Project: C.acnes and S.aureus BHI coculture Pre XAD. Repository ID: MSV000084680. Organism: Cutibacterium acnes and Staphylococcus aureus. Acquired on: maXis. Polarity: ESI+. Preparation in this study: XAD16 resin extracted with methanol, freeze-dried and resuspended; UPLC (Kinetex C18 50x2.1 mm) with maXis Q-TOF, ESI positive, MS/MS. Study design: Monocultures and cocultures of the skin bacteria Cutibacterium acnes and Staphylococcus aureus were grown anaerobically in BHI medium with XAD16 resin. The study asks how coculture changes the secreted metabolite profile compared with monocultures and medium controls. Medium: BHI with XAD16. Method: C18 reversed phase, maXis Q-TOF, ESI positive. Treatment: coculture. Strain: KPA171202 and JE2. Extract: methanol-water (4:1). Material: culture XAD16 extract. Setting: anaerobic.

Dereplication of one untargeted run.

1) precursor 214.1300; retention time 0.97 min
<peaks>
98.061 26 = C5H8NO+
110.072 12 = C5H8N3+
113.035 7 = C4H5N2O2+
127.087 57 = C6H11N2O+
155.082 100 = C7H11N2O2+
156.084 11
197.102 5
214.130 17 = C8H16N5O2+ precursor
</peaks>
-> C8H16N5O2+; most likely C8H15N5O2 as [M+H]+. No structure assigned. Class: Carboxylic acids and derivatives.
Structure candidates for C8H15N5O2 [M+H]+, most likely first: 2-[3-[(2S)-3,6-dioxopiperazin-2-yl]propyl]guanidine, NC(N)=NCCCC1NC(=O)CNC1=O, p=47%; other, p=53%

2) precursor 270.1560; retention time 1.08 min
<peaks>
141.066 12 = C6H9N2O2+
165.102 10 = C9H13N2O+
183.113 10 = C9H15N2O2+
210.124 5 = C10H16N3O2+
211.107 100 = C10H15N2O3+
212.110 13
270.156 13 = C11H20N5O3+ precursor
</peaks>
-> C11H20N5O3+; most likely C11H19N5O3 as [M+H]+. No structure assigned. Class: Carboxylic acids and derivatives.
Structure candidates for C11H19N5O3 [M+H]+, most likely first: N=C(N)NCCCC1NC(=O)C2CC(O)CN2C1=O (in silico), p=15%; NC(N)=NCCCC1NC2CCC(C(=O)O)N2C1=O (in silico), p=3%; other, p=82%

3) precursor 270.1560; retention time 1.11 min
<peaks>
141.066 11 = C6H9N2O2+
165.102 10 = C9H13N2O+
183.113 9 = C9H15N2O2+
210.124 5 = C10H16N3O2+
211.108 100 = C10H15N2O3+
212.111 12
270.157 13 = C11H20N5O3+ precursor
</peaks>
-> C11H20N5O3+; most likely C11H19N5O3 as [M+H]+. No structure assigned. Class: Carboxylic acids and derivatives.
Structure candidates for C11H19N5O3 [M+H]+, most likely first: N=C(N)NCCCC1NC(=O)C2CC(O)CN2C1=O (in silico), p=15%; NC(N)=NCCCC1NC2CCC(C(=O)O)N2C1=O (in silico), p=3%; other, p=82%

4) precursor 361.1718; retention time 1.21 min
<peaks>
136.039 48 = C7H6NO2+
148.060 36 = C5H10NO4+
169.098 46 = C8H13N2O2+
182.045 41 = C8H8NO4+
185.056 87 = C7H9N2O4+
203.066 100 = C7H11N2O5+
214.128 55
228.050 97 = C9H10NO6+
245.078 60 = C9H13N2O6+
262.103 52 = C9H16N3O6+
</peaks>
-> C14H25N4O7+; most likely C14H24N4O7 as [M+H]+. No structure assigned.
Structure candidates for C14H24N4O7 [M+H]+, most likely first: Val-Asn-Glu, CC(C)C(N)C(=O)NC(CC(N)=O)C(=O)NC(CCC(=O)O)C(=O)O, p=47%; other, p=53%

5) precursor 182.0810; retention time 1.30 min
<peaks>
95.049 48 = C6H7O+
107.049 34
118.065 14 = C8H8N+
119.050 78 = C8H7O+
120.050 17
123.044 59 = C7H7O2+
124.048 7
136.076 100 = C8H10NO+
137.078 16
147.045 9 = C9H7O2+
</peaks>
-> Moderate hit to Tyrosine, NC(Cc1ccc(O)cc1)C(=O)O; C9H11NO3 as [M+H]+. The formula is firmer than the structure. The spectrum does not separate it from o-Tyrosine (NC(Cc1ccccc1O)C(=O)O).

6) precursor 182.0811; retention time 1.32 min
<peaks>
95.050 58 = C6H7O+ from *c1ccc(O)cc1
103.055 14 = C8H7+
107.049 31 = C7H7O+ hydroxybenzyl
108.083 13
119.049 100 = C8H7O+
120.051 14
123.044 76 = C7H7O2+
124.047 20
136.076 83 = C8H10NO+ tyrosine immonium
137.077 13
</peaks>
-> Best structure, with high confidence: Tyrosine, NC(Cc1ccc(O)cc1)C(=O)O (C9H11NO3, [M+H]+). Class: Carboxylic acids and derivatives.
Structure candidates for C9H11NO3 [M+H]+, most likely first: Tyrosine, NC(Cc1ccc(O)cc1)C(=O)O, p=96%; other, p=4%

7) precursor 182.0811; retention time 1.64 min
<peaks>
95.049 53 = C6H7O+ from *c1ccc(O)cc1
107.049 26 = C7H7O+ hydroxybenzyl
110.071 90
119.049 99 = C8H7O+
120.053 11
123.044 77 = C7H7O2+
124.048 9
136.075 100 = C8H10NO+ tyrosine immonium
137.079 9
147.044 11 = C9H7O2+
</peaks>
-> Best structure, with high confidence: Tyrosine, NC(Cc1ccc(O)cc1)C(=O)O (C9H11NO3, [M+H]+). Class: Carboxylic acids and derivatives.
Structure candidates for C9H11NO3 [M+H]+, most likely first: Tyrosine, NC(Cc1ccc(O)cc1)C(=O)O, p=97%; other, p=3%

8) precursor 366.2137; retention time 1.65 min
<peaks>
110.071 100 = C5H8N3+
156.077 12 = C6H10N3O2+
166.061 80 = C7H8N3O2+
178.134 39 = C10H16N3+
190.133 12
223.155 35 = C11H19N4O+
234.123 68 = C12H16N3O2+
235.120 46 = C11H15N4O2+
251.150 57 = C12H19N4O2+
253.129 16 = C11H17N4O3+
</peaks>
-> C17H28N5O4+; most likely C17H27N5O4 as [M+H]+. No structure assigned.
Structure candidates for C17H27N5O4 [M+H]+, most likely first: CC(C)CC(N)C(=O)NC(Cc1cnc[nH]1)C(=O)N1CCCC1C(=O)O, p=47%; CCC(C)C(N)C(=O)NC(Cc1cnc[nH]1)C(=O)N1CCCC1C(=O)O, p=11%; other, p=42%

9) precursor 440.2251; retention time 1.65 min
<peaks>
140.082 6 = C6H10N3O+
158.092 12 = C6H12N3O2+
175.119 11 = C6H15N4O2+
197.093 5 = C9H13N2O3+
212.139 8 = C10H18N3O2+
255.146 41 = C11H19N4O3+
256.147 6
312.168 6 = C13H22N5O4+
423.200 6 = C18H27N6O6+
440.225 100 = C18H30N7O6+ precursor
</peaks>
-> C18H30N7O6+; most likely C18H29N7O6 as [M+H]+. No structure assigned. Class: Polypeptides.
Structure candidates for C18H29N7O6 [M+H]+, most likely first: N=C(N)NCCCC(NC(=O)C1CCCN1C(=O)CNC(=O)C1CCC(=O)N1)C(=O)O (in silico), p=16%; other, p=84%

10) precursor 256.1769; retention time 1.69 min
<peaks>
98.061 12 = C5H8NO+
124.112 7 = C8H14N+
152.107 14 = C9H14NO+
167.118 10 = C9H15N2O+
169.133 54 = C9H17N2O+
195.113 49 = C10H15N2O2+
196.116 10
197.128 100 = C10H17N2O2+
198.131 14
256.177 17 = C11H22N5O2+ precursor
</peaks>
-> C11H22N5O2+; most likely C11H21N5O2 as [M+H]+. No structure assigned. Class: Carboxylic acids and derivatives.
Structure candidates for C11H21N5O2 [M+H]+, most likely first: CC(C)C1NC(=O)C(CCCNC(=N)N)NC1=O (in silico), p=17%; other, p=83%

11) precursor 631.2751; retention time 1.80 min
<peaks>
166.053 21 = C5H12NO3S+
199.108 22 = C9H15N2O3+
240.133 9
263.106 100
264.109 14
265.104 6
351.166 6
369.176 8
374.141 5 = C23H20NO4+
631.276 26 = C26H43N6O10S+ precursor
</peaks>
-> C26H43N6O10S+; most likely C26H42N6O10S as [M+H]+. No structure assigned. Class: Polypeptides.
Structure candidates for C26H42N6O10S [M+H]+, most likely first: CS(=O)CCC(NC(=O)C1CCCN1C(=O)C(CCC(=O)O)NC(=O)C(CCCCN)NC(=O)C1CCC(=O)N1)C(=O)O (in silico), p=23%; other, p=77%

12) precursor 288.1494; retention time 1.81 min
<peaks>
153.066 11 = C7H9N2O2+
153.102 16 = C8H13N2O+
163.087 21 = C9H11N2O+
181.097 100 = C9H13N2O2+
182.100 9
201.106 10 = C9H17N2OS+
229.101 83 = C10H17N2O2S+
230.103 12
271.125 6
288.149 17 = C11H22N5O2S+ precursor
</peaks>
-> C11H22N5O2S+; most likely C11H21N5O2S as [M+H]+. No structure assigned.
Structure candidates for C11H21N5O2S [M+H]+, most likely first: CSCCC1NC(=O)C(CCCNC(=N)N)NC1=O (in silico), p=20%; other, p=80%

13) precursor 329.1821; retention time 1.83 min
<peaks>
110.070 12
116.071 7 = C5H10NO2+
127.087 100 = C6H11N2O+
129.099 12
155.081 92 = C7H11N2O2+
156.085 9
169.134 20 = C9H17N2O+
175.114 7
197.129 15 = C10H17N2O2+
226.154 7
</peaks>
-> C14H25N4O5+; most likely C14H24N4O5 as [M+H]+. No structure assigned. Class: Polypeptides.
Structure candidates for C14H24N4O5 [M+H]+, most likely first: CC(C)C(NC(=O)C1CCCN1C(=O)CN)C(=O)NCC(=O)O (in silico), p=17%; other, p=83%

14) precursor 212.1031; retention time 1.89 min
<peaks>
110.070 6
120.081 9 = C8H10N+
125.070 100 = C6H9N2O+
126.075 8
138.127 7
153.066 13 = C7H9N2O2+
166.096 14
195.076 44 = C9H11N2O3+
196.078 6
</peaks>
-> C9H14N3O3+; most likely C9H13N3O3 as [M+H]+. No structure assigned. Class: Carboxylic acids and derivatives.
Structure candidates for C9H13N3O3 [M+H]+, most likely first: NC(=O)CC1NC(=O)C2CCCN2C1=O (in silico), p=6%; 2-amino-3-(4,6-dimethyl-2-oxopyrimidin-1-yl)propanoic acid, Cc1cc(C)n(CC(N)C(=O)O)c(=O)n1, p=4%; other, p=90%

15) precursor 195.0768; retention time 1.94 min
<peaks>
107.050 11 = C7H7O+
110.069 14
125.071 100 = C6H9N2O+
130.067 8
135.044 16 = C8H7O2+
142.066 11
153.068 8
154.075 21 = C7H10N2O2+•
169.135 8
195.074 15 = C9H11N2O3+ precursor
</peaks>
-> The ion is C9H11N2O3+.

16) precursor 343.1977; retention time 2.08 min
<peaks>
116.071 24 = C5H10NO2+
127.086 19 = C6H11N2O+
129.103 11 = C6H13N2O+
155.082 44 = C7H11N2O2+
187.108 100 = C8H15N2O3+
188.110 11
201.123 64 = C9H17N2O3+
227.103 39 = C10H15N2O4+
229.119 26 = C10H17N2O4+
244.129 48 = C10H18N3O4+
</peaks>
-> C15H27N4O5+; most likely C15H26N4O5 as [M+H]+. No structure assigned. Class: Polypeptides.
Structure candidates for C15H26N4O5 [M+H]+, most likely first: CC(NC(=O)C1CCCN1C(=O)CNC(=O)C(N)C(C)C)C(=O)O (in silico), p=12%; other, p=88%

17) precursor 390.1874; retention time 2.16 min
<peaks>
129.103 27 = C6H13N2O+
130.050 36 = C5H8NO3+
147.113 32 = C6H15N2O2+
148.060 41 = C5H10NO4+
187.108 39 = C8H15N2O3+
188.113 28
215.140 100 = C10H19N2O3+
241.081 57 = C10H13N2O5+
244.165 68 = C11H22N3O3+
259.092 71 = C10H15N2O6+
</peaks>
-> C16H28N3O8+; most likely C16H27N3O8 as [M+H]+. No structure assigned. Class: Polypeptides.
Structure candidates for C16H27N3O8 [M+H]+, most likely first: Leu-Glu-Glu, CC(C)CC(N)C(=O)NC(CCC(=O)O)C(=O)NC(CCC(=O)O)C(=O)O, p=14%; Ile-Glu-Glu, CCC(C)C(N)C(=O)NC(CCC(=O)O)C(=O)NC(CCC(=O)O)C(=O)O, p=10%; other, p=76%

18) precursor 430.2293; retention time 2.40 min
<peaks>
110.072 10 = C5H8N3+
129.104 7
130.050 17 = C5H8NO3+
143.081 53 = C6H11N2O2+
147.077 38 = C5H11N2O3+
171.077 100 = C7H11N2O3+
172.078 10
256.166 7 = C12H22N3O3+
284.160 15
430.230 20 = C18H32N5O7+ precursor
</peaks>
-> C18H32N5O7+; most likely C18H31N5O7 as [M+H]+. No structure assigned.

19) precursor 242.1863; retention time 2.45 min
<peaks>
112.076 19 = C6H10NO+
113.035 12 = C4H5N2O2+
113.108 40 = C6H13N2+
141.102 81 = C7H13N2O+
152.144 32 = C10H18N+
170.104 14
180.139 9 = C11H18NO+
197.165 65 = C11H21N2O+
225.160 100 = C12H21N2O2+
226.163 15
</peaks>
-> C12H24N3O2+; most likely C12H23N3O2 as [M+H]+. No structure assigned.
Structure candidates for C12H23N3O2 [M+H]+, most likely first: 3-(4-aminobutyl)-6-(2-methylpropyl)piperazine-2,5-dione, CC(C)CC1NC(=O)C(CCCCN)NC1=O, p=25%; 3-(4-aminobutyl)-6-[(2S)-butan-2-yl]piperazine-2,5-dione, CCC(C)C1NC(=O)C(CCCCN)NC1=O (in silico), p=6%; other, p=69%

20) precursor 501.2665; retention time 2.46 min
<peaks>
157.134 43 = C8H17N2O+
185.128 28 = C9H17N2O2+
203.103 100 = C8H15N2O4+
204.107 12
241.083 28
283.093 44 = C12H15N2O6+
299.134 11 = C12H19N4O5+
299.172 8
300.119 12 = C12H18N3O6+
317.145 9 = C12H21N4O6+
</peaks>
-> C21H37N6O8+; most likely C21H36N6O8 as [M+H]+. No structure assigned. Class: Polypeptides.
Structure candidates for C21H36N6O8 [M+H]+, most likely first: CC(C)CC(NC(=O)C(C)N)C(=O)NC(CC(N)=O)C(=O)N1CCCC1C(=O)NC(CO)C(=O)O (in silico), p=7%; CCC(C)C(NC(=O)C(C)N)C(=O)NC(CC(N)=O)C(=O)N1CCCC1C(=O)NC(CO)C(=O)O (in silico), p=4%; other, p=89%
